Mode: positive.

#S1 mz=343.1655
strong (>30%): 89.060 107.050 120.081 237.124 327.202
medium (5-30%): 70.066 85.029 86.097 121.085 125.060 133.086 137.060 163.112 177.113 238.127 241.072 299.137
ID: Likely formula C19H22N2O4 ([M+H]+, ion C19H23N2O4+). Likely class: Carboxylic acids and derivatives. RT 7.2 min.
Assigned peaks: 70.066: C4H8N+; 85.029: C4H5O2+; 86.097: C5H12N+; 107.050: C7H7O+; 120.081: C8H10N+; 125.060: C7H9O2+; 137.060: C8H9O2+; 163.112: C11H15O+; 237.124: C12H17N2O3+

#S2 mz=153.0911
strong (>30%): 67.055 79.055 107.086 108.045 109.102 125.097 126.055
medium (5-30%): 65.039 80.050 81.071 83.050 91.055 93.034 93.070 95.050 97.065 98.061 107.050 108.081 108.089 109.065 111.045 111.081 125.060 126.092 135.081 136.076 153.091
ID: Composition C9H13O2+; not identified further. RT 7.2 min.
Assigned peaks: 65.039: C5H5+; 67.055: C5H7+; 79.055: C6H7+; 81.071: C6H9+; 83.050: C5H7O+; 91.055: C7H7+; 93.034: C6H5O+; 93.070: C7H9+; 95.050: C6H7O+; 97.065: C6H9O+; 107.050: C7H7O+; 107.086: C8H11+; 109.065: C7H9O+; 109.102: C8H13+; 111.045: C6H7O2+; 111.081: C7H11O+; 125.060: C7H9O2+; 125.097: C8H13O+; 135.081: C9H11O+; 153.091: precursor

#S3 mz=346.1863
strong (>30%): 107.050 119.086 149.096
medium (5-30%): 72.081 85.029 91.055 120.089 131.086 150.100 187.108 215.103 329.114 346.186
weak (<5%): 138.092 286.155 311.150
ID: Likely formula C16H24O7 ([M+NH4]+, ion C16H28NO7+). RT 7.2 min.
Chance of each structure for C16H24O7 [M+NH4]+: CC(CO)c1ccc(COC2OC(CO)C(O)C(O)C2O)cc1, p=8%; 3-Hydroxy-4-isopropylbenzyl alcohol 3-glucoside, CC(C)c1ccc(CO)cc1OC1OC(CO)C(O)C(O)C1O, p=3%; not listed, p=89%
Assigned peaks: 85.029: C4H5O2+; 91.055: C7H7+; 107.050: C7H7O+; 119.086: C9H11+; 131.086: C10H11+; 149.096: C10H13O+; 311.150: C16H23O6+; 346.186: precursor

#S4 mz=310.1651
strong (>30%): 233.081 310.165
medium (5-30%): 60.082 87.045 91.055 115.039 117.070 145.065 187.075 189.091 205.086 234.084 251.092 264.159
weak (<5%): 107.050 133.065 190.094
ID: Composition C16H24NO5+; not identified further. RT 7.2 min.
Assigned peaks: 60.082: C3H10N+; 87.045: C4H7O2+; 91.055: C7H7+; 107.050: C7H7O+; 115.039: C5H7O3+; 117.070: C9H9+; 133.065: C9H9O+; 145.065: C10H9O+; 189.091: C12H13O2+; 205.086: C12H13O3+; 233.081: C13H13O4+; 251.092: C13H15O5+; 310.165: precursor

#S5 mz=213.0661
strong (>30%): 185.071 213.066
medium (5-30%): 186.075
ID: Likely formula C12H8N2O2 ([M+H]+, ion C12H9N2O2+). RT 7.2 min.
Chance of each structure for C12H8N2O2 [M+H]+: 9H-pyrido[3,4-b]indole-3-carboxylic acid, O=C(O)c1cc2c(cn1)[nH]c1ccccc12, p=24%; 1,6-Phenazinediol, O=c1cccc2[nH]c3c(O)cccc3nc1-2, p=5%; not listed, p=71%
Assigned peaks: 185.071: C11H9N2O+; 213.066: precursor

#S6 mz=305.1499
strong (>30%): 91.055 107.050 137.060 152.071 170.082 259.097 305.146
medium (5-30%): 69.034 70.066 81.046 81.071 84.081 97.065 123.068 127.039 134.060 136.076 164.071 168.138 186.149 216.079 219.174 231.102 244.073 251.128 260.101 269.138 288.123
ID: Composition C16H21N2O4+; not identified further. RT 7.2 min.
Assigned peaks: 69.034: C4H5O+; 70.066: C4H8N+; 81.046: C4H5N2+; 81.071: C6H9+; 84.081: C5H10N+; 91.055: C7H7+; 97.065: C6H9O+; 107.050: C7H7O+; 123.068: C7H9NO+•; 127.039: C6H7O3+; 134.060: C8H8NO+; 136.076: C8H10NO+; 137.060: C8H9O2+; 152.071: C8H10NO2+; 164.071: C9H10NO2+; 168.138: C10H18NO+; 170.082: C8H12NO3+; 216.079: C13H12O3+•; 231.102: C14H15O3+; 251.128: C14H19O4+; 259.097: C15H15O4+; 288.123: C16H18NO4+

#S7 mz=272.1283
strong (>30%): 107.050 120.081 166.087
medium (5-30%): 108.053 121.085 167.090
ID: C16H17NO3, [M+H]+, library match (level 2). SMILES O=C(O)C(Cc1ccccc1)NCc1ccccc1O Stereochemistry is not determined. RT 7.3 min.
Assigned peaks: 107.050: C7H7O+; 120.081: C8H10N+ phenylalanine immonium; 166.087: C9H12NO2+

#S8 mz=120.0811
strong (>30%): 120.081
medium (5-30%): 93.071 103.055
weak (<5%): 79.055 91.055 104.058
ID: Composition C8H10N+; not identified further. RT 7.3 min.
Assigned peaks: 79.055: C6H7+; 91.055: C7H7+; 93.071: C7H9+; 103.055: C8H7+; 120.081: precursor

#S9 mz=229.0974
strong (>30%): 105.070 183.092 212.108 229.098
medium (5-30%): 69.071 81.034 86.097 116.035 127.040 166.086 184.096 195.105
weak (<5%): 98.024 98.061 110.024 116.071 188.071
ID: Composition C13H13N2O2+; not identified further. RT 7.3 min.
Chance of each structure for C13H12N2O2 [M+H]+: CC1=NC(C(=O)O)Cc2c1[nH]c1ccccc21, p=48%; 2-(ethynylamino)-3-(1H-indol-3-yl)propanoic acid, C#CNC(Cc1c[nH]c2ccccc12)C(=O)O, p=4%; not listed, p=48%
Assigned peaks: 69.071: C5H9+; 81.034: C5H5O+; 98.024: C4H4NO2+; 98.061: C5H8NO+; 105.070: C8H9+; 110.024: C5H4NO2+; 183.092: C12H11N2+; 188.071: C11H10NO2+; 229.098: precursor

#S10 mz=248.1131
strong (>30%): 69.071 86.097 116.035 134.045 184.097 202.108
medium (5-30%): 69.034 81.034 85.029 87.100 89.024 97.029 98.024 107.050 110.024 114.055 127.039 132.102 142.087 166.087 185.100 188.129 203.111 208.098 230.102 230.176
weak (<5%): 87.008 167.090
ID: Likely formula C10H17NO6 ([M+H]+, ion C10H18NO6+). Likely class: Carboxylic acids and derivatives. RT 7.3 min.
Chance of each structure for C10H17NO6 [M+H]+: CCC(C)C(NC(=O)C(O)CC(=O)O)C(=O)O (in silico), p=16%; CCC(C)C(NC(=O)CC(O)C(=O)O)C(=O)O, p=5%; not listed, p=79%
Assigned peaks: 69.034: C4H5O+; 69.071: C5H9+; 81.034: C5H5O+; 85.029: C4H5O2+; 86.097: C5H12N+; 87.008: C3H3O3+; 89.024: C3H5O3+; 97.029: C5H5O2+; 98.024: C4H4NO2+; 107.050: C7H7O+; 110.024: C5H4NO2+; 114.055: C5H8NO2+; 116.035: C4H6NO3+; 127.039: C6H7O3+; 132.102: C6H14NO2+; 134.045: C4H8NO4+; 142.087: C7H12NO2+; 166.087: C9H12NO2+; 184.097: C9H14NO3+; 202.108: C9H16NO4+

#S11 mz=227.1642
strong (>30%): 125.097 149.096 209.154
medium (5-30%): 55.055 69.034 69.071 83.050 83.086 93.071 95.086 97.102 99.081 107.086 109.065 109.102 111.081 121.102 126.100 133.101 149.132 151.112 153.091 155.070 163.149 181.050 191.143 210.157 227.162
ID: Composition C13H23O3+; not identified further. RT 7.3 min.
Assigned peaks: 55.055: C4H7+; 69.034: C4H5O+; 69.071: C5H9+; 83.050: C5H7O+; 83.086: C6H11+; 93.071: C7H9+; 95.086: C7H11+; 97.102: C7H13+; 99.081: C6H11O+; 107.086: C8H11+; 109.065: C7H9O+; 109.102: C8H13+; 111.081: C7H11O+; 121.102: C9H13+; 125.097: C8H13O+; 133.101: C10H13+; 149.096: C10H13O+; 149.132: C11H17+; 151.112: C10H15O+; 153.091: C9H13O2+; 155.070: C8H11O3+; 163.149: C12H19+; 191.143: C13H19O+; 209.154: C13H21O2+

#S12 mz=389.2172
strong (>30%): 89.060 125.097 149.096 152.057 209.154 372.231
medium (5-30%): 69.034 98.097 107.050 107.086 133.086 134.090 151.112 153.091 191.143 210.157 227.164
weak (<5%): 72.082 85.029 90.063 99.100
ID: Likely formula C19H32O8 ([M+H]+, ion C19H33O8+). RT 7.3 min.
Assigned peaks: 69.034: C4H5O+; 85.029: C4H5O2+; 89.060: C4H9O2+; 107.050: C7H7O+; 107.086: C8H11+; 125.097: C8H13O+; 133.086: C6H13O3+; 149.096: C10H13O+; 151.112: C10H15O+; 153.091: C9H13O2+; 191.143: C13H19O+; 209.154: C13H21O2+

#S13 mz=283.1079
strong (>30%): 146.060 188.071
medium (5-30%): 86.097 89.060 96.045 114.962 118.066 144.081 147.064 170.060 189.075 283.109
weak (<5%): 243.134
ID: Composition C16H15N2O3+; not identified further. RT 7.3 min.
Chance of each structure for C16H15N2O3 [M]+: O=C(O)C(Cc1c[nH]c2ccccc12)[n+]1cccc(O)c1 (in silico), p=23%; not listed, p=77%
Assigned peaks: 96.045: C5H6NO+; 118.066: C8H8N+; 144.081: C10H10N+; 146.060: C9H8NO+; 170.060: C11H8NO+; 188.071: C11H10NO2+; 283.109: precursor

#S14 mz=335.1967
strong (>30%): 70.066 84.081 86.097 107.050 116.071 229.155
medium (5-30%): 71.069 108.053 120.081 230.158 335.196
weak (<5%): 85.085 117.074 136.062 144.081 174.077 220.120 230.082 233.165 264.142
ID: Likely formula C18H26N2O4 ([M+H]+, ion C18H27N2O4+). Likely class: Carboxylic acids and derivatives. RT 7.3 min.
Assigned peaks: 70.066: C4H8N+; 84.081: C5H10N+; 86.097: C5H12N+; 107.050: C7H7O+; 116.071: C5H10NO2+; 120.081: C8H10N+; 136.062: C4H10NO4+; 144.081: C10H10N+; 174.077: C7H12NO4+; 229.155: C11H21N2O3+; 233.165: C14H21N2O+; 335.196: precursor

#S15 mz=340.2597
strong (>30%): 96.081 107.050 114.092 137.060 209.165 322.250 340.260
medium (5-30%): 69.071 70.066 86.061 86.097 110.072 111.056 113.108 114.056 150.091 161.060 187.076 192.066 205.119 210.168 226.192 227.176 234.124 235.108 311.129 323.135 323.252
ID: Likely formula C18H33N3O3 ([M+H]+, ion C18H34N3O3+). RT 7.3 min.
Chance of each structure for C18H33N3O3 [M+H]+: O=C1CCCCCNC(=O)CCCCCNC(=O)CCCCCN1, p=42%; not listed, p=58%
Assigned peaks: 69.071: C5H9+; 70.066: C4H8N+; 86.061: C4H8NO+; 86.097: C5H12N+; 96.081: C6H10N+; 107.050: C7H7O+; 110.072: C5H8N3+; 111.056: C5H7N2O+; 113.108: C6H13N2+; 114.056: C5H8NO2+; 114.092: C6H12NO+; 137.060: C8H9O2+; 150.091: C9H12NO+; 161.060: C10H9O2+; 187.076: C12H11O2+; 209.165: C12H21N2O+; 226.192: C12H24N3O+; 227.176: C12H23N2O2+; 322.250: C18H32N3O2+; 340.260: precursor

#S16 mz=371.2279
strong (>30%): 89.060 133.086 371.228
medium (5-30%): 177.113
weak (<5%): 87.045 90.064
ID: C16H34O9, seen as [M+H]+; assigned to Octaethylene glycol, OCCOCCOCCOCCOCCOCCOCCOCCO. Likely class: Organooxygen compounds. RT 7.4 min.
Chance of each structure for C16H34O9 [M+H]+: Octaethylene glycol, OCCOCCOCCOCCOCCOCCOCCOCCO, p=92%; not listed, p=8%
Assigned peaks: 87.045: C4H7O2+; 89.060: C4H9O2+; 133.086: C6H13O3+; 177.113: C8H17O4+; 371.228: precursor

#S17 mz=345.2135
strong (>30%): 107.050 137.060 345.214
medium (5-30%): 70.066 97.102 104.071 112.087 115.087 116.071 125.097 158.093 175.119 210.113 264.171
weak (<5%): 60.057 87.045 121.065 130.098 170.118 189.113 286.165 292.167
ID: Likely formula C15H28N4O5 ([M+H]+, ion C15H29N4O5+). RT 7.4 min.
Chance of each structure for C15H28N4O5 [M+H]+: N=C(N)NCCCC(NC(=O)CCCCCCCC(=O)O)C(=O)O (in silico), p=21%; not listed, p=79%
Assigned peaks: 70.066: C4H8N+; 87.045: C4H7O2+; 97.102: C7H13+; 104.071: C4H10NO2+; 107.050: C7H7O+; 112.087: C5H10N3+; 115.087: C5H11N2O+; 116.071: C5H10NO2+; 121.065: C8H9O+; 125.097: C8H13O+; 130.098: C5H12N3O+; 137.060: C8H9O2+; 158.093: C6H12N3O2+; 170.118: C9H16NO2+; 175.119: C6H15N4O2+; 189.113: C9H17O4+; 210.113: C11H16NO3+; 264.171: C14H22N3O2+; 292.167: C15H22N3O3+; 345.214: precursor

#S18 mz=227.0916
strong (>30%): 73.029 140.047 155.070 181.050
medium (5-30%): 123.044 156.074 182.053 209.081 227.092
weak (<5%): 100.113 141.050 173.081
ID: Likely formula C11H14O5 ([M+H]+, ion C11H15O5+). Likely class: Organooxygen compounds. RT 7.4 min.
Chance of each structure for C11H14O5 [M+H]+: COc1cc(C(=O)CCO)cc(OC)c1O, p=62%; not listed, p=38%
Assigned peaks: 73.029: C3H5O2+; 123.044: C7H7O2+; 140.047: C7H8O3+•; 155.070: C8H11O3+; 173.081: C8H13O4+; 181.050: C9H9O4+; 209.081: C11H13O4+; 227.092: precursor

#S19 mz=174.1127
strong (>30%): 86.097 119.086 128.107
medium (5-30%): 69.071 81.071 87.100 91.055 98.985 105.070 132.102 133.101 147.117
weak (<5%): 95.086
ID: Likely formula C8H15NO3 ([M+H]+, ion C8H16NO3+). Likely class: Carboxylic acids and derivatives. RT 7.4 min.
Chance of each structure for C8H15NO3 [M+H]+: N-acetyl-l-leucine, CC(=O)NC(CC(C)C)C(=O)O, p=25%; N-Acetyl-allo-isoleucine, CCC(C)C(NC(C)=O)C(=O)O, p=6%; N-acetyl-d-norleucine, CCCCC(NC(C)=O)C(=O)O, p=5%; not listed, p=64%
Assigned peaks: 69.071: C5H9+; 81.071: C6H9+; 86.097: C5H12N+; 91.055: C7H7+; 95.086: C7H11+; 128.107: C7H14NO+; 132.102: C6H14NO2+

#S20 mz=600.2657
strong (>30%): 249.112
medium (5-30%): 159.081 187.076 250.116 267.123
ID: Putatively Lyoniresinol 9'-glucoside (C28H38O13, [M+NH4]+): COc1cc(C2c3c(cc(OC)c(O)c3OC)CC(CO)C2COC2OC(CO)C(O)C(O)C2O)cc(OC)c1O The spectrum does not separate it from COc1cc(C2c3cc(OC)c(OC4OC(CO)C(O)C(O)C4O)c(OC)c3CC(CO)C2CO)cc(OC)c1O. Compound class: Lignans, neolignans and related compounds / Lignan glycosides. RT 7.4 min.
Assigned peaks: 159.081: C11H11O+; 187.076: C12H11O2+; 249.112: C14H17O4+; 267.123: C14H19O5+

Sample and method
Species: Cyrtopodium glutiniferum
MS platform: Q Exactive Plus
Preparation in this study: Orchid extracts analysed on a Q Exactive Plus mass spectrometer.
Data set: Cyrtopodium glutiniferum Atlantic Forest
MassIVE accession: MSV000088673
